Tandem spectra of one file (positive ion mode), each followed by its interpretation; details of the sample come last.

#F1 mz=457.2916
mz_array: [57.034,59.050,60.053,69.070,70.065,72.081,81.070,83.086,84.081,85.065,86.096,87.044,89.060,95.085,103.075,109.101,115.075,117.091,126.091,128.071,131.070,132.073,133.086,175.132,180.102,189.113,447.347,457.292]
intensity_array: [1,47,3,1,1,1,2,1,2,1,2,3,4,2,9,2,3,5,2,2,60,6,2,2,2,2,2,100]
ann: [null,"C3H7O+",null,null,null,null,null,null,null,null,null,"C4H7O2+",null,null,"C5H11O2+",null,"C6H11O2+","C6H13O2+",null,null,"C6H11O3+",null,null,null,null,"C9H17O4+",null,"precursor"]
The ion is C26H42NaO5+. Another ion of the same compound would help confirm this. Estimated probability 0.93. Observed at 4.2 min.

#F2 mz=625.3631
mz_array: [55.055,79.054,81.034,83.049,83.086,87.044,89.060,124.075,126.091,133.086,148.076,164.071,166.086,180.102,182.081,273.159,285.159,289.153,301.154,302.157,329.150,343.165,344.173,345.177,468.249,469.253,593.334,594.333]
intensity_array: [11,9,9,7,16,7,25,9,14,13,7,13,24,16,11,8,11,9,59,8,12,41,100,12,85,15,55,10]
ann: ["C4H7+","C6H7+","C5H5O+","C5H7O+","C6H11+","C4H7O2+",null,"C7H10NO+","C7H12NO+",null,"C9H10NO+","C9H10NO2+","C9H12NO2+","C10H14NO2+","C9H12NO3+","C16H21N2O2+","C17H21N2O2+","C16H21N2O3+","C17H21N2O3+",null,"C18H21N2O4+","C19H23N2O4+","C19H24N2O4+•",null,"C26H34N3O5+ loss of C8H15NO2",null,"C33H45N4O6+ loss of CH4O",null]
Ion C34H49N4O7+, likely [M+H]+ of C34H48N4O7; structure open. Likely class: Tetrapyrroles and derivatives. Estimated probability 0.94. Observed at 4.0 min.

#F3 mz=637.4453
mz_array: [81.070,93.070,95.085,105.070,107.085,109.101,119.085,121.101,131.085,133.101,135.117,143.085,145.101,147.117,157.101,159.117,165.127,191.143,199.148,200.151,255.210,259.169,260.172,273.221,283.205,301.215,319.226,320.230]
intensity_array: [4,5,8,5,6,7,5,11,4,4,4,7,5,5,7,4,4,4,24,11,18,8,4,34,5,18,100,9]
ann: [null,"C7H9+","C7H11+","C8H9+","C8H11+","C8H13+","C9H11+",null,"C10H11+",null,null,"C11H11+","C11H13+","C11H15+","C12H13+","C12H15+",null,null,"C15H19+",null,"C19H27+","C17H23O2+",null,"C19H29O+","C20H27O+","C20H29O2+","C20H31O3+",null]
The ion is C40H61O6+. Estimated probability 1.00. Observed at 5.6 min.

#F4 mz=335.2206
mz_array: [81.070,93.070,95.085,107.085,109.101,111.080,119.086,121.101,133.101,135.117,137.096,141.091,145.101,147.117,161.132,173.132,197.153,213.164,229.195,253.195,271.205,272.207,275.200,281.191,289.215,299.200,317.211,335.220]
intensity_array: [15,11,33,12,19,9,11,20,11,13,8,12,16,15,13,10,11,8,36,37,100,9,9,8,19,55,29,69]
ann: ["C6H9+","C7H9+","C7H11+","C8H11+","C8H13+","C7H11O+","C9H11+",null,null,"C10H15+","C9H13O+ loss of C11H18O3","C8H13O2+ loss of C12H18O2","C11H13+ loss of C9H18O4","C11H15+ loss of C9H16O4","C12H17+ loss of C8H14O4","C13H17+ loss of C7H14O4","C12H21O2+ loss of C8H10O2","C16H21+ loss of C4H10O4","C17H25+ loss of C3H6O4","C19H25+ loss of CH6O4","C19H27O+ loss of CH2O2 + H2O",null,"C18H27O2+ loss of C2H4O2","C20H25O+ loss of 3 H2O","C19H29O2+ loss of CH2O2","C20H27O2+ loss of 2 H2O","C20H29O3+ loss of H2O","precursor"]
Ion C20H31O4+, likely [M+H]+ of C20H30O4; structure open. Estimated probability 0.80. Observed at 4.1 min.
Ranked candidates for C20H30O4 [M+H]+: C=CC1(C)CC(O)C2(CCC3C(C)(C(=O)O)CCCC3(C)C2=O)C1 0.17; not listed 0.83

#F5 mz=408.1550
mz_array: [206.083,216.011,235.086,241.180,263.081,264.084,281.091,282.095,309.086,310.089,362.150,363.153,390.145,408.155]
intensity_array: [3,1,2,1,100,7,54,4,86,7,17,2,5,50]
ann: [null,null,null,null,"C16H11N2O2+ loss of C6H11NO3",null,"C16H13N2O3+ loss of C6H9NO2",null,"C17H13N2O4+ loss of C5H9NO",null,"C21H20N3O3+ loss of CH2O2",null,"C22H20N3O4+ loss of H2O","precursor"]
Ion C22H22N3O5+, likely [M+H]+ of C22H21N3O5; structure open. Estimated probability 0.96. Observed at 4.9 min.
Ranked candidates for C22H21N3O5 [M+H]+: CC(C)C(NC(=O)c1cc2c([nH]c3ccccc32)c(-c2ccc(CO)o2)n1)C(=O)O (in silico) 0.23; not listed 0.77

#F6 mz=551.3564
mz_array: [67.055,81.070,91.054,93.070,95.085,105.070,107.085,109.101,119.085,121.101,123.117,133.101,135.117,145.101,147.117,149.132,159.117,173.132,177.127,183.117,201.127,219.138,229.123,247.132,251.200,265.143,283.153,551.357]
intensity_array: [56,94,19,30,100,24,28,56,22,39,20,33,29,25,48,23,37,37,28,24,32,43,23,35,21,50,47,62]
ann: ["C5H7+","C6H9+","C7H7+","C7H9+","C7H11+","C8H9+","C8H11+","C8H13+","C9H11+",null,"C9H15+",null,"C10H15+","C11H13+","C11H15+","C11H17+","C12H15+","C13H17+","C12H17O+","C14H15+","C14H17O+","C14H19O2+","C15H17O2+","C15H19O3+","C16H27O2+","C15H21O4+","C15H23O5+","precursor"]
The ion is C31H51O8+. Estimated probability 0.93. Observed at 4.3 min.

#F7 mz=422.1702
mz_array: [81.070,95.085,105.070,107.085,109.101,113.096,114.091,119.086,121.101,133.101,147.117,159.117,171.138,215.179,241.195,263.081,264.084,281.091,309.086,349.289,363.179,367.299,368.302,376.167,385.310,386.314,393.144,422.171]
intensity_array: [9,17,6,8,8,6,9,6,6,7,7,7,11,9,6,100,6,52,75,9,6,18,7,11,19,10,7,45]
ann: ["C6H9+","C7H11+","C8H9+","C8H11+","C8H13+","C7H13O+","C6H12NO+","C9H11+",null,null,"C11H15+","C12H15+",null,null,null,"C16H11N2O2+ loss of C7H13NO3",null,"C16H13N2O3+ loss of C7H11NO2","C17H13N2O4+ loss of C6H11NO",null,null,null,null,"C22H22N3O3+ loss of CH2O2",null,null,"C22H21N2O5+ loss of CH3N","precursor"]
Ion C23H24N3O5+, likely [M+H]+ of C23H23N3O5; structure open. Estimated probability 0.76. Observed at 5.2 min.

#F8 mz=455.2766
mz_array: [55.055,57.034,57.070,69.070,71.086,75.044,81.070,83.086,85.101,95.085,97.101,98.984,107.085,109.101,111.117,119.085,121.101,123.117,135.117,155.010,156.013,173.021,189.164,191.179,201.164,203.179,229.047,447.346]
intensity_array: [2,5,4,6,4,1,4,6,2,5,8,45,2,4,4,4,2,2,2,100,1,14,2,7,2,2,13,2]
ann: [null,"C3H5O+","C4H9+","C5H9+",null,null,null,"C6H11+",null,"C7H11+","C7H13+","H4O4P+",null,null,null,null,null,null,null,"C3H8O5P+",null,"C3H10O6P+",null,"C14H23+",null,null,"C6H14O7P+",null]
The ion is C21H44O8P+. Likely class: Glycerophospholipids. Estimated probability 0.98. Observed at 5.6 min.

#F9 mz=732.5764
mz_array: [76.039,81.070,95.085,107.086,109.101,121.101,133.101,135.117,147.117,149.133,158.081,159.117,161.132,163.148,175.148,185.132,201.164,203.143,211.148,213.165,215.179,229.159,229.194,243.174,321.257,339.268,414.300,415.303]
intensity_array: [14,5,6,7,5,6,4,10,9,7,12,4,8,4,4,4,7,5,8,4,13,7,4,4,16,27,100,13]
ann: ["C2H6NO2+","C6H9+","C7H11+","C8H11+","C8H13+",null,null,"C10H15+","C11H15+","C11H17+","C7H12NO3+","C12H15+","C12H17+",null,"C13H19+","C14H17+","C15H21+","C14H19O+","C16H19+","C16H21+","C16H23+","C16H21O+","C17H25+",null,"C24H33+","C24H35O+","C26H40NO3+",null]
Ion C44H78NO7+, likely [M+H]+ of C44H77NO7; structure open. Estimated probability 0.91. Observed at 8.8 min.
Ranked candidates for C44H77NO7 [M+H]+: CCCCCCC(O)CCCCCCCCCCC(=O)OC1CCC2(C)C(CCC3C2CC(O)C2(C)C(C(C)CCC(=O)NCC(=O)O)CCC32)C1 (in silico) 0.22; not listed 0.78

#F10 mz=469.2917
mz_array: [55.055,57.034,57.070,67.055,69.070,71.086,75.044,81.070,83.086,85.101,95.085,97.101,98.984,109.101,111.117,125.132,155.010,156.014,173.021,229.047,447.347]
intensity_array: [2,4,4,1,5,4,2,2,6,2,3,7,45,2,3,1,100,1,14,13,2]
ann: [null,"C3H5O+","C4H9+",null,"C5H9+",null,null,null,"C6H11+",null,null,"C7H13+","H4O4P+",null,null,null,"C3H8O5P+",null,"C3H10O6P+","C6H14O7P+",null]
[M+H]+ of LPG O-16:1, C22H45O8P. Estimated probability 0.93. Observed at 6.0 min.

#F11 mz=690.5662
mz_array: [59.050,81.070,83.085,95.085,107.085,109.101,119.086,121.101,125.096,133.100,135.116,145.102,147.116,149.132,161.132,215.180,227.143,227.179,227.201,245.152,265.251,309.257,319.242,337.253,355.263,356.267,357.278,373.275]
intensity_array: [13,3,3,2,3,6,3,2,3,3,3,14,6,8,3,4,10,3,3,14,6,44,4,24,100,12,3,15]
ann: [null,"C6H9+",null,"C7H11+","C8H11+","C8H13+","C9H11+",null,"C8H13O+",null,"C10H15+","C11H13+","C11H15+","C11H17+","C12H17+","C16H23+","C16H19O+","C17H23+",null,"C16H21O2+",null,"C23H33+","C24H31+","C24H33O+","C24H35O2+",null,null,"C24H37O3+"]
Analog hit: *OC1CCC2(C)C(CCC3C2CC(=O)C2(C)C(C(C)CCC(=O)O)CCC32)C1 with * = one 18:1 acyl chain | [M+NH4]+ | delta +18.0106 | +H2O. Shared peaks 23, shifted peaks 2. Ion formula C42H76NO6+. The formula is firmer than the structure. Observed at 9.1 min.

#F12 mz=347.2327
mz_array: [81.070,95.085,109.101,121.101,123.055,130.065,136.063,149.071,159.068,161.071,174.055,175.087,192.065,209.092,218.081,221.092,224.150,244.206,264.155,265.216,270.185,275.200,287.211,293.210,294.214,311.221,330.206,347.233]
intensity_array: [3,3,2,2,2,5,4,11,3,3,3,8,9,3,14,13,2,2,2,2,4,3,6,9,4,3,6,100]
ann: ["C6H9+","C7H11+","C8H13+",null,"C6H7N2O+","C9H8N+","C7H8N2O+•","C8H9N2O+ loss of C12H22O2","C10H9NO+•","C9H9N2O+ loss of C11H22O2","C10H8NO2+ loss of C10H23NO","C10H11N2O+ loss of C10H20O2","C10H10NO3+ loss of C10H21N","C10H13N2O3+ loss of C10H18","C12H12NO3+ loss of C8H19N","C11H13N2O3+ loss of C9H18",null,"C17H26N+ loss of C3H5NO3",null,"C17H29O2+ loss of C3H2N2O","C18H24NO+ loss of C2H7NO2","C18H27O2+ loss of C2H4N2O","C18H27N2O+ loss of C2H4O2","C18H29O3+ loss of C2H2N2",null,null,"C20H28NO3+ loss of NH3","precursor"]
Ion C20H31N2O3+, likely [M+H]+ of C20H30N2O3; structure open. Estimated probability 0.85. Observed at 5.2 min.

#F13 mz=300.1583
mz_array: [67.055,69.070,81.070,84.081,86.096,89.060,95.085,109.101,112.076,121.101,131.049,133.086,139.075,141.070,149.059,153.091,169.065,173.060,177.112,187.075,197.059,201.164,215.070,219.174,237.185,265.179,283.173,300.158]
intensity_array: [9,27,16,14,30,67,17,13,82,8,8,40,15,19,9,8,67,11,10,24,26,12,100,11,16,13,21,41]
ann: ["C5H7+","C5H9+","C6H9+","C5H10N+","C5H12N+",null,"C7H11+","C8H13+ loss of C10H9NO3","C6H10NO+ loss of C12H12O2",null,"C9H7O+ loss of C9H15NO2",null,"C8H11O2+ loss of C10H11NO","C11H9+ loss of C7H13NO3","C9H9O2+ loss of C9H13NO","C9H13O2+ loss of C9H9NO","C12H9O+ loss of C6H13NO2","C11H9O2+ loss of C7H13NO",null,"C12H11O2+ loss of C6H11NO","C13H9O2+ loss of C5H13NO","C15H21+ loss of C3HNO3","C13H11O3+ loss of C5H11N",null,null,null,null,"precursor"]
Ion C18H22NO3+, likely [M+H]+ of C18H21NO3; structure open. Estimated probability 0.97. Observed at 4.5 min.
Ranked candidates for C18H21NO3 [M+H]+: O=C(C=CC=CC=Cc1ccc(O)c(O)c1)N1CCCCC1 0.49; not listed 0.51

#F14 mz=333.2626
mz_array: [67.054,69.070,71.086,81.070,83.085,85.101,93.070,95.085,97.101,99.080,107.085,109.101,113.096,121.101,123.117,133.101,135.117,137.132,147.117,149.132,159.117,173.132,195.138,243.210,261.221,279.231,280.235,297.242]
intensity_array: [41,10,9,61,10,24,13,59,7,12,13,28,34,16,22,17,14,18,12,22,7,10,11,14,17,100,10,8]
ann: ["C5H7+","C5H9+","C5H11+","C6H9+","C6H11+","C6H13+","C7H9+","C7H11+","C7H13+","C6H11O+","C8H11+","C8H13+","C7H13O+",null,"C9H15+",null,"C10H15+ loss of C8H22O5","C10H17+ loss of C8H20O5","C11H15+ loss of C7H22O5","C11H17+ loss of C7H20O5","C12H15+ loss of C6H22O5","C13H17+ loss of C5H20O5",null,"C18H27+ loss of H10O5","C18H29O+ loss of H8O4","C18H31O2+ loss of 3 H2O",null,"C18H33O3+ loss of 2 H2O"]
Ion C18H37O5+, likely [M+H]+ of C18H36O5; structure open. Likely class: Fatty Acyls. Estimated probability 0.99. Observed at 4.6 min.
Ranked candidates for C18H36O5 [M+H]+: CCCCCC(O)C(O)CC(O)CCCCCCCCC(=O)O (in silico) 0.05; 9,10,13-trihydroxystearic acid, CCCCCC(O)CCC(O)C(O)CCCCCCCC(=O)O 0.04; 9,12,13-trihydroxyoctadecanoic acid, CCCCCC(O)C(O)CCC(O)CCCCCCCC(=O)O (in silico) 0.03; not listed 0.88

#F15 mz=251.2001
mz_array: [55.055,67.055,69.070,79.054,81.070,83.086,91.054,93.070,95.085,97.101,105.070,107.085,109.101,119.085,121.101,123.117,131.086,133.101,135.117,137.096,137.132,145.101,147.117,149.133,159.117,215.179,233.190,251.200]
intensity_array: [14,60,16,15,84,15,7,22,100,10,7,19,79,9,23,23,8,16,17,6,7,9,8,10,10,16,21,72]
ann: ["C4H7+ loss of C12H20O2","C5H7+ loss of C11H20O2","C5H9+ loss of C11H18O2","C6H7+ loss of C10H20O2","C6H9+ loss of C10H18O2","C6H11+ loss of C10H16O2","C7H7+ loss of C9H20O2","C7H9+ loss of C9H18O2","C7H11+ loss of C9H16O2","C7H13+ loss of C9H14O2","C8H9+ loss of C8H18O2","C8H11+ loss of C8H16O2","C8H13+ loss of C8H14O2","C9H11+ loss of C7H16O2",null,"C9H15+ loss of C7H12O2","C10H11+ loss of C6H16O2",null,"C10H15+ loss of C6H12O2","C9H13O+ loss of C7H14O","C10H17+ loss of C6H10O2",null,"C11H15+ loss of C5H12O2","C11H17+ loss of C5H10O2",null,"C16H23+ loss of 2 H2O","C16H25O+ loss of H2O","precursor"]
The ion is C16H27O2+. Likely class: Fatty Acyls. Estimated probability 1.00. Observed at 4.4 min.

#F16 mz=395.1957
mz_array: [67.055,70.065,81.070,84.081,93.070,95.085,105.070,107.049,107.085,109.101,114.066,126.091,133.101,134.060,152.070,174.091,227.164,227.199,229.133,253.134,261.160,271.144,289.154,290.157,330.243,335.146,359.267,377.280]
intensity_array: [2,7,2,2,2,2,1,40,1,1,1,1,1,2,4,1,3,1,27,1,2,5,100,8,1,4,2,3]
ann: [null,"C4H8N+",null,null,null,null,null,"C7H7O+",null,null,null,null,null,null,"C8H10NO2+",null,null,null,"C14H17N2O+ loss of C9H10O3",null,null,"C16H19N2O2+ loss of C7H8O2","C16H21N2O3+ loss of C7H6O",null,null,null,null,null]
Ion C23H27N2O4+, likely [M+H]+ of C23H26N2O4; structure open. Estimated probability 0.96. Observed at 4.7 min.

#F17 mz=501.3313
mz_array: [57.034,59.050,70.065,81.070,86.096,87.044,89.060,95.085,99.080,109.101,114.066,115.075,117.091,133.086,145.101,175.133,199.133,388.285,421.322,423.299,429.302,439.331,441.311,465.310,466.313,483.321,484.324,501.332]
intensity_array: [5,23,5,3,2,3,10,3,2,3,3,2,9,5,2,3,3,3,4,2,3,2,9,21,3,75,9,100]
ann: ["C3H5O+","C3H7O+","C4H8N+","C6H9+",null,null,null,"C7H11+",null,"C8H13+",null,null,"C6H13O2+",null,null,null,null,"C24H38NO3+ loss of C5H7NO2","C28H41N2O+ loss of CH4O4",null,null,null,"C27H41N2O3+ loss of C2H4O2","C29H41N2O3+ loss of 2 H2O",null,"C29H43N2O4+ loss of H2O",null,"precursor"]
The ion is C29H45N2O5+. Estimated probability 0.98. Observed at 4.6 min.

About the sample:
Source: Homo sapiens
Instrument: Q Exactive
Study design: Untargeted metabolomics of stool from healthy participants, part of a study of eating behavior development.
Run details: clinical group: healthy; material: stool; method: C18 RP-UHPLC, Q Exactive, positive mode; extract: ethanol-water (9:1)
Data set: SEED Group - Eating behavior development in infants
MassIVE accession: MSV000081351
